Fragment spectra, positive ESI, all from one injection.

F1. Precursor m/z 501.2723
# +, 0-10%
86.0974 [C5H12N+]	183.1521
# ++, 10-30%
98.0601 [C5H8NO+]	126.0551 [C6H8NO2+]	230.1584	245.1295 [C14H17N2O2+]
# +++, 30-100%
229.1548 [C11H21N2O3+]
Interpretation: Composition C26H37N4O6+; not identified further. Confidence 0.98. Retention 197 s.

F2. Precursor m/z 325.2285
# +, 0-10%
84.0816 [C5H10N+]	87.1004	234.1718
# +++, 30-100%
86.0966 [C5H12N+]	91.0543 [C7H7+]	233.1649 [C14H21N2O+ (C7H8 lost)]	325.2278 [C21H29N2O+ precursor]
Interpretation: Composition C21H29N2O+; not identified further. Confidence 1.00. Retention 207 s.

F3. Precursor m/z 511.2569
# +, 0-10%
227.0978	255.0755	255.0878 [C13H11N4O2+]	284.1143	380.1606 [C21H22N3O4+]
# ++, 10-30%
130.0668	228.1213	229.1546 [C11H21N2O3+]	256.1156
# +++, 30-100%
227.1181 [C14H15N2O+]	255.1128 [C15H15N2O2+]	283.1117
Interpretation: C27H35N4O6+; most likely C27H34N4O6 as [M+H]+. No structure assigned. Confidence 0.96. Retention 208 s.

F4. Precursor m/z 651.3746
# +, 0-10%
130.0511	227.1052	244.1063
# ++, 10-30%
245.1364 [C8H17N6O3+]	309.1855 [C21H25O2+]
# +++, 30-100%
147.0765 [C5H11N2O3+]	244.1292 [C10H18N3O4+]
Interpretation: Composition C31H51N6O9+; not identified further. Confidence 0.95. Retention 212 s.

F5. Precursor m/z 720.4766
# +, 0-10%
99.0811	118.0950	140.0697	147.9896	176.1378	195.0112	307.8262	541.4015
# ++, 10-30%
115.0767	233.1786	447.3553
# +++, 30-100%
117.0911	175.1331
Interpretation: Unknown. Retention 213 s.

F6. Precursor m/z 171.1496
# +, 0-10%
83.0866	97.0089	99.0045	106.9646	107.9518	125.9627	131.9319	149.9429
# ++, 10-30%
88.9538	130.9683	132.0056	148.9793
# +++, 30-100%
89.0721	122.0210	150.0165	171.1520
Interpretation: Not annotated. Retention 216 s.

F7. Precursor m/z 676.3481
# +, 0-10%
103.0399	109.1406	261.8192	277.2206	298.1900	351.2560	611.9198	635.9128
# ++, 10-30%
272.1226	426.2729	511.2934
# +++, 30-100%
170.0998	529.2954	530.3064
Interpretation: No confident match or formula. Retention 228 s.

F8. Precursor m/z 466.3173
# +, 0-10%
80.9483	81.0705 [C6H9+]	85.0657	107.0864 [C8H11+]	131.0869	133.1012 [C10H13+]	145.1028	159.1188	166.9212	169.1017 [C13H13+]	185.1334 [C14H17+]	199.1508	200.1536	211.1496	225.1662	227.1812	232.9298	241.1628	262.9263	306.0227	320.2495	392.0913
# ++, 10-30%
76.0402 [C2H6NO2+]	158.0827	209.1354	213.1649 [C16H21+]	227.1471	338.2621 [C24H34O+•]	430.3021
# +++, 30-100%
319.2419 [C24H31+]	337.2519 [C24H33O+]	412.2851 [C26H38NO3+ (3 H2O lost)]	413.2901
Interpretation: Level 3: C26H43NO6 | [M+H]+ | glycocholic acid or isomer | C12(C)CCC(O)CC1CC(O)C1C2CC(O)C2(C)C(C(C)CCC(=O)NCC(=O)O)CCC12. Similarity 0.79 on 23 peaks. Retention 231 s.

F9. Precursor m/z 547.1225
# +, 0-10%
104.1077	184.0753	187.0381 [C11H7O3+]	218.0562	238.7706	383.1549	427.1767
# ++, 10-30%
201.0547 [C12H9O3+]	353.0670 [C19H13O7+]
# +++, 30-100%
147.0441 [C9H7O2+]	352.0562	547.1184 [C27H24NaO11+ precursor]
Interpretation: C27H24NaO11+; most likely C27H24O11 as [M+Na]+. No structure assigned. Confidence 0.96. Retention 237 s.

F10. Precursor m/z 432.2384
# +, 0-10%
93.0699	129.0547	147.0652 [C6H11O4+]	267.1224	387.1802 [C22H27O6+ (C2H7N lost)]
# ++, 10-30%
106.0732	121.0648 [C8H9O+]
# +++, 30-100%
105.0699 [C8H9+]
Interpretation: C24H34NO6+; most likely C24H30O6 as [M+NH4]+. No structure assigned. Confidence 0.98. Retention 266 s.

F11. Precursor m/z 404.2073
# +, 0-10%
85.0287	93.0699 [C7H9+]	111.0440	122.0681	129.0547 [C6H9O3+]	147.0651 [C6H11O4+]	267.1220
# ++, 10-30%
106.0734
# +++, 30-100%
105.0700 [C8H9+]	121.0648 [C8H9O+]
Interpretation: C22H30NO6+; most likely C22H26O6 as [M+NH4]+. No structure assigned. Confidence 0.96. Retention 266 s.
Ranked candidates for C22H26O6 [M+NH4]+: Cc1ccc(C2OC3COC(c4ccc(C)cc4)OC3C(C(O)CO)O2)cc1 47%; Cc1ccc(C2OCC(C(O)C(O)C3COC(c4ccc(C)cc4)O3)O2)cc1 9%; Cc1ccccc1C1OC2COC(c3ccccc3C)OC2C(C(O)CO)O1 4%; Cc1ccc(C2OCC(C3OC(c4ccc(C)cc4)OC3C(O)CO)O2)cc1 3%; other 37%

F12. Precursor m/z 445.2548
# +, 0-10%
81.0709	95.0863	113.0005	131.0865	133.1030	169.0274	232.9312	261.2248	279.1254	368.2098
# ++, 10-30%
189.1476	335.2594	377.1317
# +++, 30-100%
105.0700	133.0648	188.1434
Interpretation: Unknown. Retention 271 s.

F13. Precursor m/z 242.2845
# +, 0-10%
80.9484	131.1636
# ++, 10-30%
130.1591 [C8H20N+]
# +++, 30-100%
242.2843 [C16H36N+ precursor]
Interpretation: Composition C16H36N+; not identified further. Class: Organonitrogen compounds. Confidence 1.00. Retention 282 s.

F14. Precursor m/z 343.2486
# +, 0-10%
80.9488	81.0342 [C5H5O+]	83.0864 [C6H11+]	89.0603	95.0165	119.0865 [C9H11+]	131.0506	133.0878	133.1027	135.1178 [C10H15+]	137.0970 [C9H13O+]	149.1337	153.0927	159.1188	163.1130	167.1450	173.1194	177.1295	276.2072	327.2058
# ++, 10-30%
81.0709 [C6H9+]	93.0710	95.0855 [C7H11+]	97.1022 [C7H13+]	107.0866	109.1025	125.0976	151.1121 [C10H15O+]	155.1086	189.1149	195.1413	275.2052	294.2189 [C18H30O3+•]	313.1126
# +++, 30-100%
99.0805 [C6H11O+]	293.2107 [C18H29O3+ (CH6O2 lost)]
Interpretation: Composition C19H35O5+; not identified further. Another ion of the same compound would help confirm this. Confidence 0.97. Retention 282 s.

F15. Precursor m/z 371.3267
# +, 0-10%
90.9775	268.2370
# ++, 10-30%
124.0869	147.0440	269.2663
# +++, 30-100%
268.2630 [C17H34NO+]
Interpretation: Composition C21H43N2O3+; not identified further. Confidence 0.99. Retention 289 s.

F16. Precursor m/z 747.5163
# +, 0-10%
79.0545 [C6H7+]	85.1013 [C6H13+]	91.0542	93.0699 [C7H9+]	97.1013 [C7H13+]	105.0701 [C8H9+]	107.0857 [C8H11+]	119.0870	121.1013 [C9H13+]	133.1012 [C10H13+]	135.1184	137.1326 [C10H17+]	147.1168	239.2366 [C16H31O+]	263.2408	313.2741 [C19H37O3+]	337.2729	447.3481 [C28H47O4+]	636.6052
# ++, 10-30%
83.0856 [C6H11+]	109.1012 [C8H13+]	123.1169 [C9H15+]	184.0735 [C9H12O4+•]	577.5131
# +++, 30-100%
81.0701 [C6H9+]	95.0856 [C7H11+]	575.5035 [C37H67O4+]	576.5073
Interpretation: C40H76O10P+; most likely C40H75O10P as [M+H]+. No structure assigned. Confidence 0.97. Retention 319 s.

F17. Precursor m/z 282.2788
# ++, 10-30%
85.1013 [C6H13+]	86.0610 [C4H8NO+]	93.0702 [C7H9+]	97.0658 [C6H9O+]	100.0758 [C5H10NO+]	123.1168 [C9H15+]	125.0960 [C8H13O+]	125.1339	128.1071 [C7H14NO+]	137.1341	139.1134	151.1497	153.1292	163.1484	172.1715	177.1662	208.8872	231.8996	236.8827	248.2491	259.8983
# +++, 30-100%
81.0701 [C6H9+]	83.0857 [C6H11+]	95.0856 [C7H11+]	97.1013 [C7H13+]	107.0855 [C8H11+]	109.1011 [C8H13+]	111.0806 [C7H11O+]	111.1169 [C8H15+]	114.0913 [C6H12NO+]	121.1013 [C9H13+]	134.0963	135.1169 [C10H15+]	149.1327 [C11H17+]	247.2424 [C18H31+ (H2O + NH3 lost)]	265.2520 [C18H33O+ (NH3 lost)]
Interpretation: Composition C18H36NO+; not identified further. Confidence 1.00. Retention 341 s.

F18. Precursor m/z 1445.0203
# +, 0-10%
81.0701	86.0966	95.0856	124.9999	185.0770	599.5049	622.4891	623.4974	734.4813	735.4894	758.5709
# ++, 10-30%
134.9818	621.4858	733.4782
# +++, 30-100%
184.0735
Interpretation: No confident match or formula. Retention 344 s.

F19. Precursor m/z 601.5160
# +, 0-10%
84.0898	97.0656 [C6H9O+]	111.1180	117.0919 [C6H13O2+]	147.1188	161.1342	163.1501	225.0799	253.1483	264.2429	265.2537 [C18H33O+]	448.3593	491.3804
# ++, 10-30%
79.0545 [C6H7+]	82.0742	83.0857 [C6H11+]	91.0544 [C7H7+]	96.0900	97.1013 [C7H13+]	105.0712	107.0856 [C8H11+]	119.0869	123.1170 [C9H15+]	133.1031	135.1172 [C10H15+]	137.1327 [C10H17+]	149.1346	179.0709 [C10H11O3+]	263.2414	447.3464 [C28H47O4+]
# +++, 30-100%
81.0701 [C6H9+]	93.0700 [C7H9+]	95.0857 [C7H11+]	109.1014 [C8H13+]	121.1014 [C9H13+]	601.5211 [C39H69O4+ precursor]
Interpretation: C39H69O4+; most likely C39H70O5 as [M+H-H2O]+. No structure assigned. Confidence 0.93. Retention 365 s.

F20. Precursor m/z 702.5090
# +, 0-10%
79.0545 [C6H7+]	83.0858 [C6H11+]	85.1014	93.0700 [C7H9+]	97.1013 [C7H13+]	107.0856 [C8H11+]	121.1013 [C9H13+]	123.1169 [C9H15+]	133.1012 [C10H13+]	135.1170 [C10H15+]	137.1326 [C10H17+]	169.0262	239.2371 [C16H31O+]	263.2368 [C18H31O+]	447.3472	574.4919
# ++, 10-30%
81.0701 [C6H9+]	95.0856 [C7H11+]	109.1013 [C8H13+]	573.4885
# +++, 30-100%
575.5039 [C37H67O4+]
Interpretation: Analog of PE 34:2; mass difference -14.0157, -CH2. So [M+H]+ of C38H72NO8P. The formula is firmer than the structure. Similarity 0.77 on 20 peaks. Retention 365 s.

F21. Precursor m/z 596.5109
# +, 0-10%
83.0864 [C6H11+]	87.0451 [C4H7O2+]	95.0867	97.1025	117.0920 [C6H13O2+]	163.1141	190.1254	327.2060	338.2019	447.3560	579.4938
# ++, 10-30%
85.1013 [C6H13+]	177.1149	192.1387 [C12H18NO+]	264.1227	282.1331
# +++, 30-100%
89.0598	133.0861
Interpretation: Composition C32H70NO8+; not identified further. Confidence 0.98. Retention 375 s.

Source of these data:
Organism or sample type: Zea mays
Mass spectrometer: Q-Exactive
Preparation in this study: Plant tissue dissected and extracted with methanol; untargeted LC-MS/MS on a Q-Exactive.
Treatment: untreated control
Material: corn plant tissue
Extract: methanol
Title: Corn-Bacillus Interaction V
Tags: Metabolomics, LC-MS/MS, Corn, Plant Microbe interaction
